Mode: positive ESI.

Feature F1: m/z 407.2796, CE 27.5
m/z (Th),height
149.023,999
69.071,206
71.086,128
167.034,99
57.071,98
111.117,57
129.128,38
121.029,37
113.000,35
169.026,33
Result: Likely formula C24H38O5 ([M+H]+, ion C24H39O5+). Likely class: Benzene and substituted derivatives. Confidence 0.97.

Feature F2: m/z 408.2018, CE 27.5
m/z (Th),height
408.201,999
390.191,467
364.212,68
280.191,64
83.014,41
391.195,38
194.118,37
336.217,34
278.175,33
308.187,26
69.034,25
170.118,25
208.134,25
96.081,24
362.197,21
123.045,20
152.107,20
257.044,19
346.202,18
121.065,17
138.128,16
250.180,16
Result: Likely formula C21H29NO7 ([M+H]+, ion C21H30NO7+). Confidence 0.93.

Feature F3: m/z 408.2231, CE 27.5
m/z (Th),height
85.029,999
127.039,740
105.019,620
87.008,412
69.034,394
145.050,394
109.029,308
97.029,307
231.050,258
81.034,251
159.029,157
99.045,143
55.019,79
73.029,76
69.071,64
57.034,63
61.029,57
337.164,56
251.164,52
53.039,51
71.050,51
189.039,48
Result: Likely formula C18H30O9 ([M+NH4]+, ion C18H34NO9+). Confidence 0.99.

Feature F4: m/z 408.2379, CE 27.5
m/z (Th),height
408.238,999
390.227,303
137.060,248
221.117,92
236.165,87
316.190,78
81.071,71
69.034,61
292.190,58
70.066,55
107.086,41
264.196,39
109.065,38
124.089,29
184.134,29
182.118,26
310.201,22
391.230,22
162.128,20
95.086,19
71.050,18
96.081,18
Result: Likely formula C22H33NO6 ([M+H]+, ion C22H34NO6+). Confidence 0.99.

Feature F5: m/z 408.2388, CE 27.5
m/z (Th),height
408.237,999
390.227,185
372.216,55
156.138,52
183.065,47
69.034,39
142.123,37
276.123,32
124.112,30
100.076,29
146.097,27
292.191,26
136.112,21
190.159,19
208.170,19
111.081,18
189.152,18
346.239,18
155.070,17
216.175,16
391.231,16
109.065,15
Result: Ion formula probably C22H34NO6+. Confidence 0.84.

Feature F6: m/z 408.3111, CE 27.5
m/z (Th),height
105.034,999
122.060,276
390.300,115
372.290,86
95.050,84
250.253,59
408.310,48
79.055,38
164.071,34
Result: Likely formula C24H41NO4 ([M+H]+, ion C24H42NO4+). Likely class: Benzene and substituted derivatives. Confidence 1.00.
Possible structures for C24H41NO4 [M+H]+ (probability): 12% CCCCCCCCCCCCCC(O)C(O)C(CO)NC(=O)c1ccccc1 (in silico) | 88% none of these

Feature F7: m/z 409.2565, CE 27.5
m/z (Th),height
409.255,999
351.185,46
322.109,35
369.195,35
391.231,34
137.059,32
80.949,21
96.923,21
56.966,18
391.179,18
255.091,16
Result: Unassigned.

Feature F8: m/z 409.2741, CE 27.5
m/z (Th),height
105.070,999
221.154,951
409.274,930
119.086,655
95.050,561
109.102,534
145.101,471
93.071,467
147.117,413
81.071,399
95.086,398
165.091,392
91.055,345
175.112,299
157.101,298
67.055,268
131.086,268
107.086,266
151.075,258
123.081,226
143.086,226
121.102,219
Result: Composition C27H37O3+; not identified further. Likely class: Prenol lipids. Confidence 0.99.

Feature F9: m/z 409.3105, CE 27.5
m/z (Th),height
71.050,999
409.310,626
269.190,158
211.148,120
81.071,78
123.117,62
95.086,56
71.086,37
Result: Composition C28H41O2+; not identified further. Likely class: Steroids and steroid derivatives. Confidence 0.96.

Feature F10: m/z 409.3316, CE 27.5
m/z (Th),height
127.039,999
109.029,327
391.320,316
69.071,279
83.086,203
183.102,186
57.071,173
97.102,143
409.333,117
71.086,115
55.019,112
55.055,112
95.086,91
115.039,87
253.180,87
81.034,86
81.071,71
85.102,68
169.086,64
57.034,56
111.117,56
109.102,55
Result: Composition C25H45O4+; not identified further. Confidence 0.97.

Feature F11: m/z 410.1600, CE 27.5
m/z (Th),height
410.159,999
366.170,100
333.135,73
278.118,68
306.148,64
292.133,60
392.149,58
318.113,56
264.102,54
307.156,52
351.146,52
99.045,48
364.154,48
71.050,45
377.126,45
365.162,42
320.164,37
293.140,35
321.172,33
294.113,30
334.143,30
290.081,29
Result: Likely formula C23H23NO6 ([M+H]+, ion C23H24NO6+). Confidence 0.74.

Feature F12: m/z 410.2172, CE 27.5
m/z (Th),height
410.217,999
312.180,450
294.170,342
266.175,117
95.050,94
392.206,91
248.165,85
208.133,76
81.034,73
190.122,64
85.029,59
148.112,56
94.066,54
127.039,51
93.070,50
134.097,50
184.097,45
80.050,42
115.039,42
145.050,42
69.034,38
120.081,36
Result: Likely formula C21H31NO7 ([M+H]+, ion C21H32NO7+). Confidence 0.82.

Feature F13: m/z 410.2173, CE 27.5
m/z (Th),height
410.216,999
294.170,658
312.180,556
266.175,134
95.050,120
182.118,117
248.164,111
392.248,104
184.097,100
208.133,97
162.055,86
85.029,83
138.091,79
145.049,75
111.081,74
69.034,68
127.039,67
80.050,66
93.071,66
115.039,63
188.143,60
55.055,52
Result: Likely formula C21H31NO7 ([M+H]+, ion C21H32NO7+). Confidence 0.82.

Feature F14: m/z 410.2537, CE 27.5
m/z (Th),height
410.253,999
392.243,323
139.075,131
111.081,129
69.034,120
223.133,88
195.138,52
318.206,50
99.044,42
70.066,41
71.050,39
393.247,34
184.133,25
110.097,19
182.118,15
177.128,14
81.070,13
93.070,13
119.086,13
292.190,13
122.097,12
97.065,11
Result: Composition C22H36NO6+; not identified further. Confidence 1.00.

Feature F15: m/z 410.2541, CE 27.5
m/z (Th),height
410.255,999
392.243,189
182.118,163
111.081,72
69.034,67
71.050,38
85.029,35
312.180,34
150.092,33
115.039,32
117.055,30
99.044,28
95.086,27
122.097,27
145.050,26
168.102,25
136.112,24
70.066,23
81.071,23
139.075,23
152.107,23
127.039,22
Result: Composition C22H36NO6+; not identified further. Confidence 1.00.

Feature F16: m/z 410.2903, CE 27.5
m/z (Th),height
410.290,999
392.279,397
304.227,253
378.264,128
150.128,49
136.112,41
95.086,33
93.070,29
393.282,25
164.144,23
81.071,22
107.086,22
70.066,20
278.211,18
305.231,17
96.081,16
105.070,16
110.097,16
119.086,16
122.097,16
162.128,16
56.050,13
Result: Likely formula C23H39NO5 ([M+H]+, ion C23H40NO5+). Confidence 0.96.

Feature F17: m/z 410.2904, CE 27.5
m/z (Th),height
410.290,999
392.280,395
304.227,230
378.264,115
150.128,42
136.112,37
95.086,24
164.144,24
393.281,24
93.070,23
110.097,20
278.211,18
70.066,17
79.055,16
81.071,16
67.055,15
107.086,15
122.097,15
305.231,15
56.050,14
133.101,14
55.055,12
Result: Likely formula C23H39NO5 ([M+H]+, ion C23H40NO5+). Confidence 0.96.

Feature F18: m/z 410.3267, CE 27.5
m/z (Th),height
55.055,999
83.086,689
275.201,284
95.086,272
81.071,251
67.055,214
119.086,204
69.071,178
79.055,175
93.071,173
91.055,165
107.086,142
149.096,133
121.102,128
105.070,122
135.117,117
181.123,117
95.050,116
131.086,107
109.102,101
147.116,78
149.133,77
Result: Likely formula C24H40O4 ([M+NH4]+, ion C24H44NO4+). Confidence 0.94.

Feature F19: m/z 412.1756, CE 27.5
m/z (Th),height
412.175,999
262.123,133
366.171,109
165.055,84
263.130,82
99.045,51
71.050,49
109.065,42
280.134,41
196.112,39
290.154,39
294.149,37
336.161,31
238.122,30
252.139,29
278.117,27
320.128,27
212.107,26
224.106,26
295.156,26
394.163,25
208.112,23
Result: Composition C23H26NO6+; not identified further. Confidence 0.99.

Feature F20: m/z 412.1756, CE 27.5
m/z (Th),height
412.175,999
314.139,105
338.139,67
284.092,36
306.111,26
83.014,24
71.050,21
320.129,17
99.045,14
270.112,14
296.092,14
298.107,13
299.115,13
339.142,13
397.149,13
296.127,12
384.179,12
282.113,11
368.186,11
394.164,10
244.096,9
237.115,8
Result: Likely formula C23H25NO6 ([M+H]+, ion C23H26NO6+). Confidence 0.84.

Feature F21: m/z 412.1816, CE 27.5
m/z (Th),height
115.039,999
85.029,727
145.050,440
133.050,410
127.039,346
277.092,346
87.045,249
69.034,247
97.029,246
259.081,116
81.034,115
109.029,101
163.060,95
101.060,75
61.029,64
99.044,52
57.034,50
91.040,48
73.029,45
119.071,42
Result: Likely formula C16H26O11 ([M+NH4]+, ion C16H30NO11+). Likely class: Fatty Acyls. Confidence 0.96.
Possible structures for C16H26O11 [M+NH4]+ (probability): 13% CC(C)=CC(=O)OC1OC(COC2OCC(O)C(O)C2O)C(O)C(O)C1O (in silico) | 3% CC=C(C)C(=O)OC1OC(COC2OCC(O)C(O)C2O)C(O)C(O)C1O (in silico) | 84% none of these

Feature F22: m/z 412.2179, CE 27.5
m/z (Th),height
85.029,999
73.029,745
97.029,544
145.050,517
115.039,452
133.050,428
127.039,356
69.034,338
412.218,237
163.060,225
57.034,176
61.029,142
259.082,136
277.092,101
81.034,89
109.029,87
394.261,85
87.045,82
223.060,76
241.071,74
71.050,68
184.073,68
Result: 3-Hexenylvicianoside, CCC=CCCOC1OC(COC2OCC(O)C(O)C2O)C(O)C(O)C1O or a close isomer (C17H30O10, [M+NH4]+). Likely class: Fatty Acyls. Confidence 0.95.
Possible structures for C17H30O10 [M+NH4]+ (probability): 20% 3-Hexenylvicianoside, CCC=CCCOC1OC(COC2OCC(O)C(O)C2O)C(O)C(O)C1O | 80% none of these

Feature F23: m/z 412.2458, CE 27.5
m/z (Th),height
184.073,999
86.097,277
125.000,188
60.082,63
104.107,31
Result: Lipid: LPC 10:0 (C18H38NO7P, [M+H]+).

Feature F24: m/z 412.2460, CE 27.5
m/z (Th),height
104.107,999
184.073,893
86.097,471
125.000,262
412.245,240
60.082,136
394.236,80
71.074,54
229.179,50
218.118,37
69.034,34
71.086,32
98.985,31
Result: Lipid: LPC 10:0 (C18H38NO7P, [M+H]+).

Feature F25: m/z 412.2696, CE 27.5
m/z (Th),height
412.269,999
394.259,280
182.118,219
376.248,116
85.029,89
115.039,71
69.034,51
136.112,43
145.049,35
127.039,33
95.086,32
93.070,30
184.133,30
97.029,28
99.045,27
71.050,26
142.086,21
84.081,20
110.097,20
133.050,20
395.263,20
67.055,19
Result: Likely formula C22H37NO6 ([M+H]+, ion C22H38NO6+). Confidence 0.85.

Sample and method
Species named by the depositors: Stemona japonica
Mass spectrometer: Q Exactive
Dataset: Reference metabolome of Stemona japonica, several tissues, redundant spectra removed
